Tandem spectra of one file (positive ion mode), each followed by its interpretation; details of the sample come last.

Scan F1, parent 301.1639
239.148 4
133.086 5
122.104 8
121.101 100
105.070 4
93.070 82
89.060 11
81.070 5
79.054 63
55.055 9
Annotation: Likely formula C15H24O6 ([M+H]+, ion C15H25O6+). RT 288 s.
Peak formulas, by exact mass: 121.101 C9H13+ | 105.070 C8H9+ | 93.070 C7H9+ | 89.060 C4H9O2+ | 81.070 C6H9+ | 79.054 C6H7+ | 55.055 C4H7+

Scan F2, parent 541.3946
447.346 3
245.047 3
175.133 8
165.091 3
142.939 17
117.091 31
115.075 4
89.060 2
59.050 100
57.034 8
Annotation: C27H56O10, seen as [M+H]+. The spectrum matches PPG (9), CC(O)COC(C)COC(C)COC(C)COC(C)COC(C)COC(C)COC(C)COC(C)CO (MSI level 2). RT 289 s.
Peak formulas, by exact mass: 175.133 C9H19O3+ | 117.091 C6H13O2+ | 115.075 C6H11O2+ | 59.050 C3H7O+ | 57.034 C3H5O+

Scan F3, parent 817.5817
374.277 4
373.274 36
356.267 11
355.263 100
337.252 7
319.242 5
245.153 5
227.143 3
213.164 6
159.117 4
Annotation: The ion is C48H81O10+. RT 294 s.
Possible structures for C24H40O5 [2M+H]+ (probability): Muricholic acid, CC(CCC(=O)O)C1CCC2C3C(O)C(O)C4CC(O)CCC4(C)C3CCC12C (0.30) | none of these (0.70)
Peak formulas, by exact mass: 373.274 C24H37O3+ | 355.263 C24H35O2+ | 337.252 C24H33O+ | 319.242 C24H31+ | 245.153 C16H21O2+ | 213.164 C16H21+ | 159.117 C12H15+

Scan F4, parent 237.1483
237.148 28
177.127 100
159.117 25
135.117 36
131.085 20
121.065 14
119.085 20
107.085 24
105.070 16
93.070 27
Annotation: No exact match. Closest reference: Jasmonic acid, CCC=CCC1C(=O)CCC1CC(=O)O ([M+H]+ 211.1329), shifted by +26.0157 (+C2H2). Formula C14H20O3, [M+H]+. The formula is firmer than the structure. RT 286 s.
Peak formulas, by exact mass: 237.148 C14H21O3+ (precursor) | 177.127 C12H17O+ | 159.117 C12H15+ | 135.117 C10H15+ | 131.085 C10H11+ | 121.065 C8H9O+ | 119.085 C9H11+ | 107.085 C8H11+ | 105.070 C8H9+ | 93.070 C7H9+

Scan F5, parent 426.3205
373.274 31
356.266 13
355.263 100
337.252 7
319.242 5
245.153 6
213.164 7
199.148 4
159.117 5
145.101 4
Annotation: [M+NH4]+, C24H40O5, CC(CCC(=O)O)C1CCC2C3C(O)CC4CC(O)CCC4(C)C3CC(O)C12C, cholic acid [level 2] No standard was run, so an isomer is possible. (Lipids and lipid-like molecules > Steroids and steroid derivatives). RT 294 s.
Peak formulas, by exact mass: 373.274 C24H37O3+ | 355.263 C24H35O2+ | 337.252 C24H33O+ | 213.164 C16H21+ | 199.148 C15H19+ | 159.117 C12H15+ | 145.101 C11H13+

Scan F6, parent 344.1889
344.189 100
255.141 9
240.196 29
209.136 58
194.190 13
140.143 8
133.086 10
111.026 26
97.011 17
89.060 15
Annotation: The ion is C17H30NO4S+. Class: Carboxylic acids and derivatives. RT 296 s.
Peak formulas, by exact mass: 344.189 C17H30NO4S+ (precursor) | 255.141 C14H23O2S+ | 240.196 C14H26NO2+ | 209.136 C13H21S+ | 194.190 C13H24N+ | 140.143 C9H18N+ | 111.026 C6H7S+ | 97.011 C5H5S+

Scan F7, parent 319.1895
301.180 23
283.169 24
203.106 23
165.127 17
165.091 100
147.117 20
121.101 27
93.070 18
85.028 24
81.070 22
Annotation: The ion is C19H27O4+. RT 292 s.
Peak formulas, by exact mass: 301.180 C19H25O3+ | 283.169 C19H23O2+ | 203.106 C13H15O2+ | 165.127 C11H17O+ | 165.091 C10H13O2+ | 147.117 C11H15+ | 121.101 C9H13+ | 93.070 C7H9+ | 85.028 C4H5O2+ | 81.070 C6H9+

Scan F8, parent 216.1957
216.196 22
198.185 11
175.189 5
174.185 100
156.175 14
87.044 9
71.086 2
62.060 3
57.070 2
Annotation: The ion is C12H26NO2+. Class: Carboxylic acids and derivatives. RT 282 s.
Peak formulas, by exact mass: 216.196 C12H26NO2+ (precursor) | 198.185 C12H24NO+ | 174.185 C10H24NO+ | 156.175 C10H22N+ | 87.044 C4H7O2+

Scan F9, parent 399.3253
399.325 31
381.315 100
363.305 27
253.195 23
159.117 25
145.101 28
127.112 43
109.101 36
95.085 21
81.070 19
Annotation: The ion is C27H43O2+. Class: Steroids and steroid derivatives. RT 297 s.
Peak formulas, by exact mass: 399.325 C27H43O2+ (precursor) | 381.315 C27H41O+ | 363.305 C27H39+ | 253.195 C19H25+ | 159.117 C12H15+ | 145.101 C11H13+ | 127.112 C8H15O+ | 109.101 C8H13+ | 95.085 C7H11+ | 81.070 C6H9+

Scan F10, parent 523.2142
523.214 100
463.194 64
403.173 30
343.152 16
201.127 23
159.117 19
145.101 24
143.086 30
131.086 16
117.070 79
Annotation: Likely formula C24H36O11 ([M+Na]+, ion C24H36NaO11+). RT 279 s.
Peak formulas, by exact mass: 523.214 C24H36NaO11+ (precursor) | 463.194 C22H32NaO9+ | 403.173 C20H28NaO7+ | 343.152 C18H24NaO5+ | 201.127 C14H17O+ | 159.117 C12H15+ | 145.101 C11H13+ | 143.086 C11H11+ | 131.086 C10H11+ | 117.070 C9H9+

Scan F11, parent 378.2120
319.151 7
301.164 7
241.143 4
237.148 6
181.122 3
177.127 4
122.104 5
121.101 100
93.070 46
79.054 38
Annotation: Likely formula C17H28O8 ([M+NH4]+, ion C17H32NO8+). Class: Carboxylic acids and derivatives. RT 288 s.
Possible structures for C17H28O8 [M+NH4]+ (probability): 4,6,8-triacetyloxynonan-2-yl acetate, CC(=O)OC(C)CC(CC(CC(C)OC(C)=O)OC(C)=O)OC(C)=O (0.21) | [5-acetyloxy-3,3-bis(2-acetyloxyethyl)pentyl] acetate, CC(=O)OCCC(CCOC(C)=O)(CCOC(C)=O)CCOC(C)=O (0.14) | [(2R,3R,4R,5S)-3,4,5-triacetyloxynonan-2-yl] acetate, CCCCC(OC(C)=O)C(OC(C)=O)C(OC(C)=O)C(C)OC(C)=O (0.06) | none of these (0.59)
Peak formulas, by exact mass: 301.164 C15H25O6+ | 237.148 C14H21O3+ | 177.127 C12H17O+ | 121.101 C9H13+ | 93.070 C7H9+ | 79.054 C6H7+

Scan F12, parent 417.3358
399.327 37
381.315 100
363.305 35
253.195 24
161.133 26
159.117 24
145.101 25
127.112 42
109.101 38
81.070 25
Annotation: The ion is C27H45O3+. Class: Steroids and steroid derivatives. RT 297 s.
Peak formulas, by exact mass: 399.327 C27H43O2+ | 381.315 C27H41O+ | 363.305 C27H39+ | 161.133 C12H17+ | 159.117 C12H15+ | 145.101 C11H13+ | 127.112 C8H15O+ | 109.101 C8H13+ | 81.070 C6H9+

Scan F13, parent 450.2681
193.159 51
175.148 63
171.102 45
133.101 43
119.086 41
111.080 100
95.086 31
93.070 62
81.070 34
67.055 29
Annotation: Likely formula C21H36O9 ([M+NH4]+, ion C21H40NO9+). Class: Carboxylic acids and derivatives. RT 291 s.
Peak formulas, by exact mass: 193.159 C13H21O+ | 175.148 C13H19+ | 171.102 C9H15O3+ | 119.086 C9H11+ | 111.080 C7H11O+ | 95.086 C7H11+ | 93.070 C7H9+ | 81.070 C6H9+ | 67.055 C5H7+

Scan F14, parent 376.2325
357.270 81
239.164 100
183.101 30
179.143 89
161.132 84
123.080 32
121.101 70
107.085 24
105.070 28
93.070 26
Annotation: Likely formula C18H30O7 ([M+NH4]+, ion C18H34NO7+). RT 293 s.
Peak formulas, by exact mass: 239.164 C14H23O3+ | 183.101 C10H15O3+ | 179.143 C12H19O+ | 161.132 C12H17+ | 123.080 C8H11O+ | 121.101 C9H13+ | 107.085 C8H11+ | 105.070 C8H9+ | 93.070 C7H9+

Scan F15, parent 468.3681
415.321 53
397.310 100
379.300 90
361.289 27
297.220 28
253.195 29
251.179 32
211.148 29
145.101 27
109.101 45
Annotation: Likely formula C27H46O5 ([M+NH4]+, ion C27H50NO5+). Class: Steroids and steroid derivatives. RT 283 s.
Peak formulas, by exact mass: 415.321 C27H43O3+ | 397.310 C27H41O2+ | 379.300 C27H39O+ | 253.195 C19H25+ | 251.179 C19H23+ | 211.148 C16H19+ | 145.101 C11H13+ | 109.101 C8H13+

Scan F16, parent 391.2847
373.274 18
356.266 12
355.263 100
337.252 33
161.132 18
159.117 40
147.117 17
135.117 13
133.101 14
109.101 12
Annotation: Likely formula C24H38O4 ([M+H]+, ion C24H39O4+). Class: Steroids and steroid derivatives. RT 287 s.
Possible structures for C24H38O4 [M+H]+ (probability): CC(CCC(=O)O)C1CCC2C3CC(=O)C4CC(O)CCC4(C)C3CCC12C (0.09) | 3beta,7beta-Dihydroxychol-5-en-24-oic Acid, CC(CCC(=O)O)C1CCC2C3C(O)C=C4CC(O)CCC4(C)C3CCC12C (0.05) | none of these (0.86)
Peak formulas, by exact mass: 373.274 C24H37O3+ | 355.263 C24H35O2+ | 337.252 C24H33O+ | 161.132 C12H17+ | 159.117 C12H15+ | 147.117 C11H15+ | 135.117 C10H15+ | 109.101 C8H13+

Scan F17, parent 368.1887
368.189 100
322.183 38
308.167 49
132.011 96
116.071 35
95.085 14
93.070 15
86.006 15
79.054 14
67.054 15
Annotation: Likely formula C19H29NO4S ([M+H]+, ion C19H30NO4S+). RT 281 s.
Peak formulas, by exact mass: 368.189 C19H30NO4S+ (precursor) | 322.183 C18H28NO2S+ | 308.167 C17H26NO2S+ | 132.011 C4H6NO2S+ | 116.071 C5H10NO2+ | 95.085 C7H11+ | 93.070 C7H9+ | 86.006 C3H4NS+ | 79.054 C6H7+ | 67.054 C5H7+

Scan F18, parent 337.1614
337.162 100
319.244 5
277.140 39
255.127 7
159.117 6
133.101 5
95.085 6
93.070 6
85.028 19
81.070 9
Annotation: Likely formula C16H26O6 ([M+Na]+, ion C16H26NaO6+). RT 286 s.
Peak formulas, by exact mass: 337.162 C16H26NaO6+ (precursor) | 277.140 C14H22NaO4+ | 159.117 C12H15+ | 95.085 C7H11+ | 93.070 C7H9+ | 85.028 C4H5O2+ | 81.070 C6H9+

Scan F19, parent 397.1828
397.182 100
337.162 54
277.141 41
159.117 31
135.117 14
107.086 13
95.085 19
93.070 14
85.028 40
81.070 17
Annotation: Likely formula C18H30O8 ([M+Na]+, ion C18H30NaO8+). RT 280 s.
Peak formulas, by exact mass: 397.182 C18H30NaO8+ (precursor) | 337.162 C16H26NaO6+ | 277.141 C14H22NaO4+ | 159.117 C12H15+ | 135.117 C10H15+ | 107.086 C8H11+ | 95.085 C7H11+ | 93.070 C7H9+ | 85.028 C4H5O2+ | 81.070 C6H9+

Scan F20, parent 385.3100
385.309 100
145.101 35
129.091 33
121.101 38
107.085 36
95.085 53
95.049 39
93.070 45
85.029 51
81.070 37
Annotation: The ion is C26H41O2+. RT 289 s.
Peak formulas, by exact mass: 385.309 C26H41O2+ (precursor) | 145.101 C11H13+ | 129.091 C7H13O2+ | 121.101 C9H13+ | 107.085 C8H11+ | 95.085 C7H11+ | 95.049 C6H7O+ | 93.070 C7H9+ | 85.029 C4H5O2+ | 81.070 C6H9+

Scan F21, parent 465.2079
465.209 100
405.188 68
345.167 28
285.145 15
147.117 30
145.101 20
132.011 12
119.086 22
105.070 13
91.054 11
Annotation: Likely formula C22H34O9 ([M+Na]+, ion C22H34NaO9+). RT 294 s.
Peak formulas, by exact mass: 465.209 C22H34NaO9+ (precursor) | 405.188 C20H30NaO7+ | 345.167 C18H26NaO5+ | 285.145 C16H22NaO3+ | 147.117 C11H15+ | 145.101 C11H13+ | 119.086 C9H11+ | 105.070 C8H9+ | 91.054 C7H7+

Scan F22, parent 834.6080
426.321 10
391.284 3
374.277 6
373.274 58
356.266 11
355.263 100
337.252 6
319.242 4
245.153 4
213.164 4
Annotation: The ion is C48H84NO10+. RT 294 s.
Peak formulas, by exact mass: 426.321 C24H44NO5+ | 373.274 C24H37O3+ | 355.263 C24H35O2+ | 337.252 C24H33O+ | 319.242 C24H31+ | 245.153 C16H21O2+

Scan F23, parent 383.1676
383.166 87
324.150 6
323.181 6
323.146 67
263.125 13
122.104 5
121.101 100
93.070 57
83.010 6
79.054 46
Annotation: Likely formula C17H28O8 ([M+Na]+, ion C17H28NaO8+). Class: Carboxylic acids and derivatives. RT 285 s.
Possible structures for C17H28O8 [M+Na]+ (probability): 4,6,8-triacetyloxynonan-2-yl acetate, CC(=O)OC(C)CC(CC(CC(C)OC(C)=O)OC(C)=O)OC(C)=O (0.06) | [(2R,3R,4R,5S)-3,4,5-triacetyloxynonan-2-yl] acetate, CCCCC(OC(C)=O)C(OC(C)=O)C(OC(C)=O)C(C)OC(C)=O (0.04) | none of these (0.90)
Peak formulas, by exact mass: 383.166 C17H28NaO8+ (precursor) | 323.146 C15H24NaO6+ | 263.125 C13H20NaO4+ | 121.101 C9H13+ | 93.070 C7H9+ | 83.010 C2H4NaO2+ | 79.054 C6H7+

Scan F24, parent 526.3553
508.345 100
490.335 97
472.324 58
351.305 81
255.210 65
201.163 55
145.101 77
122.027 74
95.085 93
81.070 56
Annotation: Likely formula C29H51NO5S ([M+H]+, ion C29H52NO5S+). Class: Steroids and steroid derivatives. RT 298 s.
Peak formulas, by exact mass: 508.345 C29H50NO4S+ | 490.335 C29H48NO3S+ | 472.324 C29H46NO2S+ | 351.305 C26H39+ | 255.210 C19H27+ | 201.163 C15H21+ | 145.101 C11H13+ | 122.027 C3H8NO2S+ | 95.085 C7H11+ | 81.070 C6H9+

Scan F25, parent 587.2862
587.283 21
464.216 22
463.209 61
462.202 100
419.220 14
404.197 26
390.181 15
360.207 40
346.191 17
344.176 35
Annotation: Likely formula C33H38N4O6 ([M+H]+, ion C33H39N4O6+). Class: Tetrapyrroles and derivatives. RT 278 s.
Possible structures for C33H38N4O6 [M+H]+ (probability): C=CC1=C(C)C(=O)NC1=CC1=NC(=Cc2[nH]c(CC3NC(=O)C(CC)=C3C)c(C)c2CCC(=O)O)C(CCC(=O)O)=C1C (in silico) (0.12) | none of these (0.88)
Peak formulas, by exact mass: 587.283 C33H39N4O6+ (precursor) | 464.216 C26H30N3O5+ | 463.209 C26H29N3O5+• | 462.202 C26H28N3O5+ | 404.197 C24H26N3O3+ | 390.181 C23H24N3O3+ | 360.207 C23H26N3O+ | 346.191 C22H24N3O+ | 344.176 C22H22N3O+

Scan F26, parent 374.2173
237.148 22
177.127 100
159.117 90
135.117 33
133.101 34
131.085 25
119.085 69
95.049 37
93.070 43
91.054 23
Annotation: Likely formula C18H28O7 ([M+NH4]+, ion C18H32NO7+). RT 280 s.
Peak formulas, by exact mass: 237.148 C14H21O3+ | 177.127 C12H17O+ | 159.117 C12H15+ | 135.117 C10H15+ | 131.085 C10H11+ | 119.085 C9H11+ | 95.049 C6H7O+ | 93.070 C7H9+ | 91.054 C7H7+

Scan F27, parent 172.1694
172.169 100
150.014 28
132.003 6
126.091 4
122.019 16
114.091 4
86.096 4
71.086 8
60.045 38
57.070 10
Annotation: Likely formula C10H21NO ([M+H]+, ion C10H22NO+). RT 291 s.
Peak formulas, by exact mass: 172.169 C10H22NO+ (precursor) | 114.091 C6H12NO+ | 86.096 C5H12N+ | 71.086 C5H11+ | 60.045 C2H6NO+ | 57.070 C4H9+

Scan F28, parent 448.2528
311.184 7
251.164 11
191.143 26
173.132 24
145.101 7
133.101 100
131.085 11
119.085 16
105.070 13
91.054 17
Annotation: Likely formula C21H34O9 ([M+NH4]+, ion C21H38NO9+). RT 293 s.
Peak formulas, by exact mass: 311.184 C17H27O5+ | 251.164 C15H23O3+ | 191.143 C13H19O+ | 173.132 C13H17+ | 145.101 C11H13+ | 131.085 C10H11+ | 119.085 C9H11+ | 105.070 C8H9+ | 91.054 C7H7+

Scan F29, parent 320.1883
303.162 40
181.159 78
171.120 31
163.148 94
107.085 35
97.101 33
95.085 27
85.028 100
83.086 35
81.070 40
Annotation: Likely formula C15H29NO4S ([M+H]+, ion C15H30NO4S+). Class: Carboxylic acids and derivatives. RT 284 s.
Possible structures for C15H29NO4S [M+H]+ (probability): CCCCCCCCCC(CC(=O)O)SCC(N)C(=O)O (in silico) (0.18) | none of these (0.82)
Peak formulas, by exact mass: 303.162 C15H27O4S+ | 181.159 C12H21O+ | 171.120 C10H19S+ | 163.148 C12H19+ | 107.085 C8H11+ | 97.101 C7H13+ | 95.085 C7H11+ | 85.028 C4H5O2+ | 83.086 C6H11+ | 81.070 C6H9+

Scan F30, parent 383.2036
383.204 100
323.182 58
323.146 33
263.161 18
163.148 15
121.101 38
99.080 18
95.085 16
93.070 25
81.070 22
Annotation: Likely formula C18H32O7 ([M+Na]+, ion C18H32NaO7+). RT 280 s.
Peak formulas, by exact mass: 383.204 C18H32NaO7+ (precursor) | 323.182 C16H28NaO5+ | 323.146 C15H24NaO6+ | 263.161 C14H24NaO3+ | 163.148 C12H19+ | 121.101 C9H13+ | 99.080 C6H11O+ | 95.085 C7H11+ | 93.070 C7H9+ | 81.070 C6H9+

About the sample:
Species: Homo sapiens
Acquired on: Q Exactive
Study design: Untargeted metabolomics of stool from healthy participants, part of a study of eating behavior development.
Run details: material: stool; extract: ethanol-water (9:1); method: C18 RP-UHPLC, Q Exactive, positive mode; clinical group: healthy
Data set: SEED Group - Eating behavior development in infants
Tags: Metabolomics
Repository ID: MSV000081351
